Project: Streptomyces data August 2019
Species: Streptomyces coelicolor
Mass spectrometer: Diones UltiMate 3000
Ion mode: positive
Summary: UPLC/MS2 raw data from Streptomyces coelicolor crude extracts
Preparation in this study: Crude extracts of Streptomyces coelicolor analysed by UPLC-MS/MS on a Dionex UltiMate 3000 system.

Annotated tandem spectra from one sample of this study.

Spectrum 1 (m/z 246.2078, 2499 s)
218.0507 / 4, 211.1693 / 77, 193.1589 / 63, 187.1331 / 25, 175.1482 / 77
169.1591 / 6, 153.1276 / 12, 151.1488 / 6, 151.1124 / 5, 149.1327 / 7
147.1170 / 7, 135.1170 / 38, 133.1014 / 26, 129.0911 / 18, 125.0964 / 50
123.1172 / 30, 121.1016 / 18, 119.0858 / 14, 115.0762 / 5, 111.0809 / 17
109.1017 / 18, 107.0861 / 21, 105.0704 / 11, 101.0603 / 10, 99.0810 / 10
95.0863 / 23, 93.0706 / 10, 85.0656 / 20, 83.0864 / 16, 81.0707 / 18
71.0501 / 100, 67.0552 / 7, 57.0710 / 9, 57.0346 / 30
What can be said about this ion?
The ion is C13H28NO3+. Confidence 0.97.
Fragment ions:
57.0346 C3H5O+
57.0710 C4H9+
67.0552 C5H7+
71.0501 C4H7O+
81.0707 C6H9+
83.0864 C6H11+
85.0656 C5H9O+
93.0706 C7H9+
95.0863 C7H11+
99.0810 C6H11O+
101.0603 C5H9O2+
105.0704 C8H9+
107.0861 C8H11+
109.1017 C8H13+
111.0809 C7H11O+
115.0762 C6H11O2+
119.0858 C9H11+
121.1016 C9H13+
123.1172 C9H15+
125.0964 C8H13O+
129.0911 C7H13O2+
133.1014 C10H13+
135.1170 C10H15+
147.1170 C11H15+ (loss of C2H13NO3)
149.1327 C11H17+ (loss of C2H11NO3)
151.1124 C10H15O+ (loss of C3H13NO2)
151.1488 C11H19+ (loss of C2H9NO3)
153.1276 C10H17O+ (loss of C3H11NO2)
169.1591 C11H21O+ (loss of C2H7NO2)
175.1482 C13H19+ (loss of H9NO3)
187.1331 C10H19O3+ (loss of C3H9N)
193.1589 C13H21O+ (loss of 2 H2O + NH3)
211.1693 C13H23O2+ (loss of H2O + NH3)

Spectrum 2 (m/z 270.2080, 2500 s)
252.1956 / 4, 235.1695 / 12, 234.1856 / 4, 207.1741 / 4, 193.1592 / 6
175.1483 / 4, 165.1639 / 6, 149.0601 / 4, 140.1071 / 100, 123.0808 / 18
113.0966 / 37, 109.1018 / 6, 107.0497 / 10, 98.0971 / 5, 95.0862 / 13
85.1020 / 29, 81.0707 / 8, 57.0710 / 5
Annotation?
Likely formula C15H27NO3 ([M+H]+, ion C15H28NO3+). Confidence 0.92.
Fragment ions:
57.0710 C4H9+
81.0707 C6H9+
85.1020 C6H13+
95.0862 C7H11+
98.0971 C6H12N+
107.0497 C7H7O+
109.1018 C8H13+
113.0966 C7H13O+
123.0808 C8H11O+
140.1071 C8H14NO+
165.1639 C12H21+
175.1483 C13H19+ (loss of C2H9NO3)
193.1592 C13H21O+ (loss of C2H7NO2)
234.1856 C15H24NO+ (loss of 2 H2O)
235.1695 C15H23O2+ (loss of H2O + NH3)
252.1956 C15H26NO2+ (loss of H2O)

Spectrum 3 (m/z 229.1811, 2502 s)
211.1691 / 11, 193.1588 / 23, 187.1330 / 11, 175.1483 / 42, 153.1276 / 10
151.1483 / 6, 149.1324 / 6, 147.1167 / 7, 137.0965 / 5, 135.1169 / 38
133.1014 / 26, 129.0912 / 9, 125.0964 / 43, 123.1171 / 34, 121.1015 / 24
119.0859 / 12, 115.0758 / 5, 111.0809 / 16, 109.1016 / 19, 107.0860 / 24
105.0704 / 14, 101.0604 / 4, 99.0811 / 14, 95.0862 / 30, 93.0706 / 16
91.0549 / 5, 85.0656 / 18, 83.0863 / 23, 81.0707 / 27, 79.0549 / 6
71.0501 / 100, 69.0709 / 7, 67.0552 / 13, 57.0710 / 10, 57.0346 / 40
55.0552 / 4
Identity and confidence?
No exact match. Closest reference: FA 14:1 ([M+H]+ 227.2006), shifted by +1.9793 (+O -CH2). Formula C13H24O3, [M+H]+. Treat the relationship as a lead only.
Fragment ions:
55.0552 C4H7+
57.0346 C3H5O+
57.0710 C4H9+
67.0552 C5H7+
69.0709 C5H9+
71.0501 C4H7O+
79.0549 C6H7+
81.0707 C6H9+
83.0863 C6H11+
85.0656 C5H9O+
93.0706 C7H9+
95.0862 C7H11+
99.0811 C6H11O+
101.0604 C5H9O2+
105.0704 C8H9+
107.0860 C8H11+
109.1016 C8H13+
111.0809 C7H11O+
115.0758 C6H11O2+
121.1015 C9H13+
123.1171 C9H15+
125.0964 C8H13O+
129.0912 C7H13O2+
135.1169 C10H15+ (loss of C3H10O3)
149.1324 C11H17+ (loss of C2H8O3)
153.1276 C10H17O+ (loss of C3H8O2)
193.1588 C13H21O+ (loss of 2 H2O)
211.1691 C13H23O2+ (loss of H2O)

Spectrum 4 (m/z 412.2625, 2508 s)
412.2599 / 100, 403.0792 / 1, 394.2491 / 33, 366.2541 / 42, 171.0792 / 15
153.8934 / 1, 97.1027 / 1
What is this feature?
Best formula C24H33N3O3 as [M+H]+; not identified further.
Fragment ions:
171.0792 C10H9N3+•
366.2541 C23H32N3O+ (loss of CH2O2)
394.2491 C24H32N3O2+ (loss of H2O)
412.2599 precursor

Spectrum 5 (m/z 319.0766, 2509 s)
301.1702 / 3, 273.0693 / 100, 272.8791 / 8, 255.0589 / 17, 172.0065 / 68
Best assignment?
Likely formula C15H14N2O4S ([M+H]+, ion C15H15N2O4S+). Class: Carboxylic acids and derivatives. Confidence 0.98.
Fragment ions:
172.0065 C6H6NO3S+
255.0589 C14H11N2OS+ (loss of CH2O2 + H2O)
273.0693 C14H13N2O2S+ (loss of CH2O2)
Chance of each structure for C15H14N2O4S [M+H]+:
CC(=O)c1nc(C(=O)NC(Cc2ccccc2)C(=O)O)cs1 (in silico): 0.15
not listed: 0.85

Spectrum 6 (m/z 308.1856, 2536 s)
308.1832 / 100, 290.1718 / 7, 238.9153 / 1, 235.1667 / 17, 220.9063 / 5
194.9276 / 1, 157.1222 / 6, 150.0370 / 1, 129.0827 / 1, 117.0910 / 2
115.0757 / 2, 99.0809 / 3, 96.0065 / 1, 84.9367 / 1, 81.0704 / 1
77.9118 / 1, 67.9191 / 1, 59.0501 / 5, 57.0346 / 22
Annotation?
The ion is C15H27NNaO4+. Another ion of the same compound would help confirm this. Confidence 0.97.
Fragment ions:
57.0346 C3H5O+
59.0501 C3H7O+
81.0704 C6H9+
96.0065 C2H3NNaO2+
99.0809 C6H11O+
115.0757 C6H11O2+
117.0910 C6H13O2+
157.1222 C9H17O2+
235.1667 C13H24NaO2+ (loss of C2H3NO2)
290.1718 C15H25NNaO3+ (loss of H2O)
308.1832 precursor

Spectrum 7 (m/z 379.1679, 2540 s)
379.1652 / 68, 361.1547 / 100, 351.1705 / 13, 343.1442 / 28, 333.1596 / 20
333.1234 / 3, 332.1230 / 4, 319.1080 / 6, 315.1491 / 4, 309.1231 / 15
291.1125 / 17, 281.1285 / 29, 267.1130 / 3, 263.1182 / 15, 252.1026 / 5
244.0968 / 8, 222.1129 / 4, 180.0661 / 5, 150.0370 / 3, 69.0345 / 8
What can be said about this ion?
Likely formula C22H22N2O4 ([M+H]+, ion C22H23N2O4+). Confidence 0.79.
Fragment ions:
69.0345 C4H5O+
180.0661 C9H10NO3+
222.1129 C12H16NO3+
244.0968 C14H14NO3+
252.1026 C16H14NO2+
263.1182 C17H15N2O+
281.1285 C17H17N2O2+ (loss of C5H6O2)
291.1125 C18H15N2O2+ (loss of C4H8O2)
309.1231 C18H17N2O3+ (loss of C4H6O)
319.1080 C19H15N2O3+ (loss of C3H8O)
333.1596 C21H21N2O2+ (loss of CH2O2)
343.1442 C22H19N2O2+ (loss of 2 H2O)
351.1705 C21H23N2O3+ (loss of CO)
361.1547 C22H21N2O3+ (loss of H2O)
379.1652 precursor

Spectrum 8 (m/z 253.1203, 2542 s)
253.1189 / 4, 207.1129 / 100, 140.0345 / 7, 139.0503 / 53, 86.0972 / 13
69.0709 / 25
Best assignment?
Likely formula C12H16N2O4 ([M+H]+, ion C12H17N2O4+). Confidence 0.96.
Fragment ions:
69.0709 C5H9+
86.0972 C5H12N+
139.0503 C6H7N2O2+
140.0345 C6H6NO3+
207.1129 C11H15N2O2+ (loss of CH2O2)
253.1189 precursor
Chance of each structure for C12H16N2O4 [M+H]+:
CCC(C)C(NC(=O)c1ncccc1O)C(=O)O: 0.16
not listed: 0.84

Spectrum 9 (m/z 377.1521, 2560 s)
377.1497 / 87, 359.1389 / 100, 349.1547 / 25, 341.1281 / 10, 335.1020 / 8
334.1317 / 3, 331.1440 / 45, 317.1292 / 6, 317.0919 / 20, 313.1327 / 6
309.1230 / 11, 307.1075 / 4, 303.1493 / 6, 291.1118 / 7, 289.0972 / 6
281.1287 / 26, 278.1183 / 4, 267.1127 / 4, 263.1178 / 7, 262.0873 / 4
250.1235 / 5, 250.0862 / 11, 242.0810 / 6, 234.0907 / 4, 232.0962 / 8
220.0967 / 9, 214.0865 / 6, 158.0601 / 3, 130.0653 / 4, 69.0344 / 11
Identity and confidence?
Likely formula C22H20N2O4 ([M+H]+, ion C22H21N2O4+). Confidence 0.75.
Fragment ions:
69.0344 C4H5O+
214.0865 C13H12NO2+
220.0967 C12H14NO3+
232.0962 C13H14NO3+
234.0907 C16H12NO+
242.0810 C14H12NO3+
250.0862 C16H12NO2+
250.1235 C17H16NO+
263.1178 C17H15N2O+
267.1127 C16H15N2O2+
281.1287 C17H17N2O2+ (loss of C5H4O2)
289.0972 C18H13N2O2+ (loss of C4H8O2)
303.1493 C20H19N2O+ (loss of C2H2O3)
309.1230 C18H17N2O3+ (loss of C4H4O)
313.1327 C21H17N2O+ (loss of CH2O2 + H2O)
317.0919 C19H13N2O3+ (loss of C3H8O)
317.1292 C20H17N2O2+ (loss of C2H4O2)
331.1440 C21H19N2O2+ (loss of CH2O2)
335.1020 C19H15N2O4+ (loss of C3H6)
341.1281 C22H17N2O2+ (loss of 2 H2O)
349.1547 C21H21N2O3+ (loss of CO)
359.1389 C22H19N2O3+ (loss of H2O)
377.1497 precursor

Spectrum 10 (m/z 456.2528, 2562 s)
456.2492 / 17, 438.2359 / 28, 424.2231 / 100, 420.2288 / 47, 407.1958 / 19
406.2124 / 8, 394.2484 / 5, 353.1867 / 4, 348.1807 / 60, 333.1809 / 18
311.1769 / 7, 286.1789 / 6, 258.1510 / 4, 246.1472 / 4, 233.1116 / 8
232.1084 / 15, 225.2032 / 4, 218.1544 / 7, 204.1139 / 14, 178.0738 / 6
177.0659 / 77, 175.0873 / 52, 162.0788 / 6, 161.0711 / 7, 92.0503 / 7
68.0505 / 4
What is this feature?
The ion is C25H34N3O5+. Confidence 0.99.
Fragment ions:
92.0503 C6H6N+
161.0711 C9H9N2O+
175.0873 C10H11N2O+
177.0659 C9H9N2O2+
204.1139 C11H14N3O+
218.1544 C14H20NO+
232.1084 C12H14N3O2+
311.1769 C19H23N2O2+
333.1809 C18H25N2O4+
348.1807 C19H26NO5+
394.2484 C24H32N3O2+ (loss of CH2O3)
406.2124 C24H28N3O3+ (loss of CH6O2)
407.1958 C24H27N2O4+ (loss of CH7NO)
420.2288 C25H30N3O3+ (loss of 2 H2O)
424.2231 C24H30N3O4+ (loss of CH4O)
456.2492 precursor

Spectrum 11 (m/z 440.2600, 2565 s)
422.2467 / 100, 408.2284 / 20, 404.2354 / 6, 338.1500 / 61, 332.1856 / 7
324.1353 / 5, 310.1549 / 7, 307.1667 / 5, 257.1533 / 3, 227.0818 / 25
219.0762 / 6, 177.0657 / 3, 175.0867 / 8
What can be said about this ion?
The ion is C25H34N3O4+. Confidence 0.99.
Fragment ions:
175.0867 C10H11N2O+
219.0762 C11H11N2O3+
227.0818 C13H11N2O2+
307.1667 C16H23N2O4+
310.1549 C18H20N3O2+
324.1353 C18H18N3O3+
332.1856 C19H26NO4+
338.1500 C19H20N3O3+
404.2354 C25H30N3O2+ (loss of 2 H2O)
408.2284 C24H30N3O3+ (loss of CH4O)
422.2467 C25H32N3O3+ (loss of H2O)

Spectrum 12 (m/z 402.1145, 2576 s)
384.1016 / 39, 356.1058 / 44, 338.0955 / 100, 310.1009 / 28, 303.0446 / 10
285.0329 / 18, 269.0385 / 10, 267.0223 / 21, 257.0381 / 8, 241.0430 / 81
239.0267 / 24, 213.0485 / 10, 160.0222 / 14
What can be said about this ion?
Ion formula probably C19H20N3O5S+. Confidence 0.51.
Fragment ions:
160.0222 C9H6NS+
213.0485 C12H9N2S+
239.0267 C13H7N2OS+
241.0430 C13H9N2OS+
257.0381 C13H9N2O2S+
269.0385 C14H9N2O2S+
285.0329 C14H9N2O3S+
303.0446 C14H11N2O4S+ (loss of C5H9NO)
310.1009 C17H16N3OS+ (loss of C2H4O4)
338.0955 C18H16N3O2S+ (loss of CH2O2 + H2O)
356.1058 C18H18N3O3S+ (loss of CH2O2)
384.1016 C19H18N3O4S+ (loss of H2O)

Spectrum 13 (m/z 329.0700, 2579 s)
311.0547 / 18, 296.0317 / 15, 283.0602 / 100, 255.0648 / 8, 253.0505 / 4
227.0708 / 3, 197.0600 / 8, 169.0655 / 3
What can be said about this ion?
Likely formula C17H12O7 ([M+H]+, ion C17H13O7+). Confidence 0.96.
Fragment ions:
197.0600 C13H9O2+
255.0648 C15H11O4+ (loss of C2H2O3)
283.0602 C16H11O5+ (loss of CH2O2)
311.0547 C17H11O6+ (loss of H2O)

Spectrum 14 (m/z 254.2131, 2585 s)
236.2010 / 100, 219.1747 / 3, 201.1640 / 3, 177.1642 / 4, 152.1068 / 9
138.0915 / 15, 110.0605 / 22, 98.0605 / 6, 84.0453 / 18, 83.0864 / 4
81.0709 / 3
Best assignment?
The ion is C15H28NO2+. Confidence 1.00.
Fragment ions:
83.0864 C6H11+
84.0453 C4H6NO+
98.0605 C5H8NO+
110.0605 C6H8NO+
138.0915 C8H12NO+
152.1068 C9H14NO+
177.1642 C13H21+ (loss of C2H7NO2)
236.2010 C15H26NO+ (loss of H2O)

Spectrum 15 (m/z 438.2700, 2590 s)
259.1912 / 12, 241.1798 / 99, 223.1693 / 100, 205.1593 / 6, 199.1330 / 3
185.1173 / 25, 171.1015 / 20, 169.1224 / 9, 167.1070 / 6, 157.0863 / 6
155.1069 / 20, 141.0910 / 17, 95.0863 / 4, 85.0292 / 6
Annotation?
Ion formula probably C20H40NO9+. Confidence 0.53.
Fragment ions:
85.0292 C4H5O2+
141.0910 C8H13O2+
155.1069 C9H15O2+
157.0863 C8H13O3+
167.1070 C10H15O2+
169.1224 C10H17O2+
171.1015 C9H15O3+
185.1173 C10H17O3+
205.1593 C14H21O+
223.1693 C14H23O2+
241.1798 C14H25O3+
259.1912 C14H27O4+

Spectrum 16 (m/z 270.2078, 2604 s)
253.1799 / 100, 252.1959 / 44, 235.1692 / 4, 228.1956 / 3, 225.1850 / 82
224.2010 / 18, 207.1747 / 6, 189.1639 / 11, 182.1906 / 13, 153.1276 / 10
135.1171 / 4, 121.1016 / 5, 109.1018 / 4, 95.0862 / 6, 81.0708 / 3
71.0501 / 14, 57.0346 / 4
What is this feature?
The ion is C15H28NO3+. Confidence 1.00.
Fragment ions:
57.0346 C3H5O+
71.0501 C4H7O+
95.0862 C7H11+
121.1016 C9H13+
135.1171 C10H15+
153.1276 C10H17O+
182.1906 C12H24N+ (loss of C3H4O3)
189.1639 C14H21+ (loss of CH7NO3)
207.1747 C14H23O+ (loss of CH5NO2)
224.2010 C14H26NO+ (loss of CH2O2)
225.1850 C14H25O2+ (loss of CH3NO)
235.1692 C15H23O2+ (loss of H2O + NH3)
252.1959 C15H26NO2+ (loss of H2O)
253.1799 C15H25O3+ (loss of NH3)

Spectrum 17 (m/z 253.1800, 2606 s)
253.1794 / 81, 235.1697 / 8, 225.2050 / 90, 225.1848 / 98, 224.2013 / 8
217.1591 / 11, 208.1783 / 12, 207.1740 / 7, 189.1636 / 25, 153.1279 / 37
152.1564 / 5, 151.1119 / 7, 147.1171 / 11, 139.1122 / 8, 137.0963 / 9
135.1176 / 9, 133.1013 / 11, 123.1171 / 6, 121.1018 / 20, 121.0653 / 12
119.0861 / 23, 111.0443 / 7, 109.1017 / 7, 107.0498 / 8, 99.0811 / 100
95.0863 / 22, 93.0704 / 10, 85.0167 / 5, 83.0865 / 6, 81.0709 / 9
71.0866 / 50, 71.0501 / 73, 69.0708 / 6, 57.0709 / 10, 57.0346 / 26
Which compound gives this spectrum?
The ion is C15H25O3+. Confidence 1.00.
Fragment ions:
57.0346 C3H5O+
57.0709 C4H9+
69.0708 C5H9+
71.0501 C4H7O+
71.0866 C5H11+
81.0709 C6H9+
83.0865 C6H11+
93.0704 C7H9+
95.0863 C7H11+
99.0811 C6H11O+
107.0498 C7H7O+
109.1017 C8H13+
111.0443 C6H7O2+
119.0861 C9H11+
121.0653 C8H9O+
121.1018 C9H13+
123.1171 C9H15+
133.1013 C10H13+
135.1176 C10H15+
137.0963 C9H13O+
139.1122 C9H15O+
147.1171 C11H15+
151.1119 C10H15O+
153.1279 C10H17O+
189.1636 C14H21+ (loss of CH2O2 + H2O)
207.1740 C14H23O+ (loss of CH2O2)
217.1591 C15H21O+ (loss of 2 H2O)
225.1848 C14H25O2+ (loss of CO)
235.1697 C15H23O2+ (loss of H2O)
253.1794 precursor

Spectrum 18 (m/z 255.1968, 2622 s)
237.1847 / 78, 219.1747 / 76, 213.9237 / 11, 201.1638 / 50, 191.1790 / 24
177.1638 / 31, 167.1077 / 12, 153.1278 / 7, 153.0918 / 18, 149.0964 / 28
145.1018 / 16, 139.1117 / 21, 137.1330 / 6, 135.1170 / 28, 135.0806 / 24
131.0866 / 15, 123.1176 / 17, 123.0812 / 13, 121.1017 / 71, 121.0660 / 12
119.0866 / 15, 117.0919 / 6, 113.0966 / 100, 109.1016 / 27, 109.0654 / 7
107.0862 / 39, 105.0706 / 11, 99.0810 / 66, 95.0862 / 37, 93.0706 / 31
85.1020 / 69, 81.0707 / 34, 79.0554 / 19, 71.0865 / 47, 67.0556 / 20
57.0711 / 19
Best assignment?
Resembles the [M+H-H2O]+ spectrum of FA 18:1;O2 (m/z 297.2424); the precursor differs by -C3H6. Ion formula C15H27O3+. The link is tentative.
Fragment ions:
71.0865 C5H11+
79.0554 C6H7+
81.0707 C6H9+
85.1020 C6H13+
93.0706 C7H9+
95.0862 C7H11+
99.0810 C6H11O+
105.0706 C8H9+
107.0862 C8H11+
109.0654 C7H9O+
109.1016 C8H13+
113.0966 C7H13O+
119.0866 C9H11+
121.0660 C8H9O+
121.1017 C9H13+
123.0812 C8H11O+
123.1176 C9H15+
131.0866 C10H11+
135.1170 C10H15+
137.1330 C10H17+
139.1117 C9H15O+
153.1278 C10H17O+
201.1638 C15H21+ (loss of 3 H2O)
219.1747 C15H23O+ (loss of 2 H2O)
237.1847 C15H25O2+ (loss of H2O)
